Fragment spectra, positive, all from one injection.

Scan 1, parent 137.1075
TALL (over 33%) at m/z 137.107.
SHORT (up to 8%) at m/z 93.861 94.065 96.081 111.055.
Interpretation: Ion formula C8H13N2+; adduct and structure open. Confidence 0.92. tR 318 s.
Peaks: 94.065 C6H8N+ (C2H5N lost); 96.081 C6H10N+ (C2H3N lost); 137.107 C8H13N2+ (precursor)

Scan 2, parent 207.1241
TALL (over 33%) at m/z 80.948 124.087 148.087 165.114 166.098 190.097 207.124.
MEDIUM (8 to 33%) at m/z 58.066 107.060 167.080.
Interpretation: Ion formula C10H15N4O+; adduct and structure open. Confidence 1.00. tR 347 s.
Peaks: 58.066 C3H8N+; 107.060 C6H7N2+; 124.087 C6H10N3+ (C4H5NO lost); 148.087 C8H10N3+ (C2H5NO lost); 165.114 C8H13N4+ (C2H2O lost); 166.098 C8H12N3O+ (C2H3N lost); 190.097 C10H12N3O+ (NH3 lost); 207.124 C10H15N4O+ (precursor)

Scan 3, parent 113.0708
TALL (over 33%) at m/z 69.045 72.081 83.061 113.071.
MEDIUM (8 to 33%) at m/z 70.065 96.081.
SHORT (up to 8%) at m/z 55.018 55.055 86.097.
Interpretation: Ion formula C5H9N2O+; adduct and structure open. Confidence 1.00. tR 255 s.
Peaks: 69.045 C3H5N2+ (C2H4O lost); 70.065 C4H8N+ (HNCO lost); 83.061 C4H7N2+ (CH2O lost); 113.071 C5H9N2O+ (precursor)

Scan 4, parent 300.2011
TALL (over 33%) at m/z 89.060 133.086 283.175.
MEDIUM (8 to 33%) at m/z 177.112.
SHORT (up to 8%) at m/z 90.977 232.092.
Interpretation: [M+NH4]+ of C12H26O7: Hexaethylene glycol, OCCOCCOCCOCCOCCOCCO, or an isomer much like it. Confidence 0.93. tR 344 s.
Structure candidates for C12H26O7 [M+NH4]+, most likely first: Hexaethylene glycol, OCCOCCOCCOCCOCCOCCO: 47%; none of these: 53%
Peaks: 89.060 C4H9O2+; 133.086 C6H13O3+; 283.175 C12H27O7+ (NH3 lost)

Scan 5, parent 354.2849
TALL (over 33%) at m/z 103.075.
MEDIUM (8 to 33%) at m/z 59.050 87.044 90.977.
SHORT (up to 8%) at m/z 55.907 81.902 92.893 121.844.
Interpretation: C17H40NO6+; most likely C17H36O6 as [M+NH4]+. No structure assigned. Likely class: Organooxygen compounds. Confidence 0.91. tR 267 s.
Structure candidates for C17H36O6 [M+NH4]+, most likely first: CCCCOCCOCCOCOCCOCCOCCCC: 24%; none of these: 76%
Peaks: 59.050 C3H7O+; 87.044 C4H7O2+; 103.075 C5H11O2+

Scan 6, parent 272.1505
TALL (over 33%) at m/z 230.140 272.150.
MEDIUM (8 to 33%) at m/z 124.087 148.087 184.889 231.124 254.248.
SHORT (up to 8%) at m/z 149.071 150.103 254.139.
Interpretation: Level 4: C14H17N5O | [M+H]+. tR 349 s.
Peaks: 124.087 C6H10N3+; 148.087 C8H10N3+; 149.071 C8H9N2O+; 150.103 C8H12N3+; 230.140 C12H16N5+ (C2H2O lost); 231.124 C12H15N4O+ (C2H3N lost); 254.139 C14H16N5+ (H2O lost); 272.150 C14H18N5O+ (precursor)

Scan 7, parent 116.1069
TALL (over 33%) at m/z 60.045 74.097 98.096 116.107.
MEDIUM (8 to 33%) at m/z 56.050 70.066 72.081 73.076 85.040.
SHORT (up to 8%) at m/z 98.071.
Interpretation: Ion formula C6H14NO+; adduct and structure open. Confidence 1.00. tR 259 s.
Peaks: 56.050 C3H6N+ (C3H8O lost); 60.045 C2H6NO+ (C4H8 lost); 70.066 C4H8N+ (C2H6O lost); 72.081 C4H10N+ (C2H4O lost); 74.097 C4H12N+ (C2H2O lost); 98.096 C6H12N+ (H2O lost); 116.107 C6H14NO+ (precursor)

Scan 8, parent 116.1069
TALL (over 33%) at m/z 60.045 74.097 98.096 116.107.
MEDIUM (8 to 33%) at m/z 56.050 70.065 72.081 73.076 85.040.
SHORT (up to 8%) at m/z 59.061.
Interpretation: Ion formula C6H14NO+; adduct and structure open. Confidence 1.00. tR 230 s.
Peaks: 56.050 C3H6N+ (C3H8O lost); 60.045 C2H6NO+ (C4H8 lost); 70.065 C4H8N+ (C2H6O lost); 72.081 C4H10N+ (C2H4O lost); 74.097 C4H12N+ (C2H2O lost); 98.096 C6H12N+ (H2O lost); 116.107 C6H14NO+ (precursor)

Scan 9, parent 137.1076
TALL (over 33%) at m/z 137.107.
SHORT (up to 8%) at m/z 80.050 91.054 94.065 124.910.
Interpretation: Ion formula C8H13N2+; adduct and structure open. Confidence 0.95. tR 295 s.
Peaks: 80.050 C5H6N+ (C3H7N lost); 91.054 C7H7+ (CH6N2 lost); 94.065 C6H8N+ (C2H5N lost); 137.107 C8H13N2+ (precursor)

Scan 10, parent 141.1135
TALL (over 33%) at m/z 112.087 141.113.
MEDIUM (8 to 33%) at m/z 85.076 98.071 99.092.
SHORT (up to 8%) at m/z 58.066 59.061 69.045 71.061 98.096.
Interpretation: C6H13N4+; most likely C6H12N4 as [M+H]+. No structure assigned. Confidence 0.71. tR 325 s.
Structure candidates for C6H12N4 [M+H]+, most likely first: Methenamine, C1N2CN3CN1CN(C2)C3: 30%; 1,3,5,7-tetrazatricyclo[5.1.1.13,5]decane, C1N2CN1CN1CN(C1)C2: 17%; 1,3,6,8-tetrazatricyclo[4.3.1.03,8]decane, C1CN2CN3CN1CN2C3: 6%; 2-imidazolidin-2-ylideneimidazolidine, C1CNC(=C2NCCN2)N1: 4%; none of these: 43%
Peaks: 58.066 C3H8N+ (C3H5N3 lost); 59.061 C2H7N2+ (C4H6N2 lost); 69.045 C3H5N2+ (C3H8N2 lost); 71.061 C3H7N2+ (C3H6N2 lost); 85.076 C4H9N2+ (C2H4N2 lost); 98.071 C4H8N3+ (C2H5N lost); 99.092 C5H11N2+ (CH2N2 lost); 112.087 C5H10N3+ (CH3N lost); 141.113 C6H13N4+ (precursor)

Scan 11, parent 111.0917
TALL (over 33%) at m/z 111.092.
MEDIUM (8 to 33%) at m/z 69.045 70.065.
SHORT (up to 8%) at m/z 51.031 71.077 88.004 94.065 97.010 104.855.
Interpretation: Ion formula C6H11N2+; adduct and structure open. Confidence 0.99. tR 339 s.
Peaks: 69.045 C3H5N2+ (C3H6 lost); 70.065 C4H8N+ (C2H3N lost); 111.092 C6H11N2+ (precursor)

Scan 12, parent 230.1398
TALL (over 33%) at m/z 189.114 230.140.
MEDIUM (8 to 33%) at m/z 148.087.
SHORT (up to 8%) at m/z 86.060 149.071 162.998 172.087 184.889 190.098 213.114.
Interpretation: Ion formula C12H16N5+; adduct and structure open. Confidence 0.94. tR 347 s.
Peaks: 148.087 C8H10N3+ (C4H6N2 lost); 172.087 C10H10N3+ (C2H6N2 lost); 189.114 C10H13N4+ (C2H3N lost); 213.114 C12H13N4+ (NH3 lost); 230.140 C12H16N5+ (precursor)

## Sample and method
MS platform: Q Exactive
Study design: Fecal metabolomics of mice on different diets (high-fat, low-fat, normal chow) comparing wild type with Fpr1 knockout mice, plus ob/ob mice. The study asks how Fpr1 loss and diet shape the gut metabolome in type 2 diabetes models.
Run type: blank
Title: SEED - Fpr1
MassIVE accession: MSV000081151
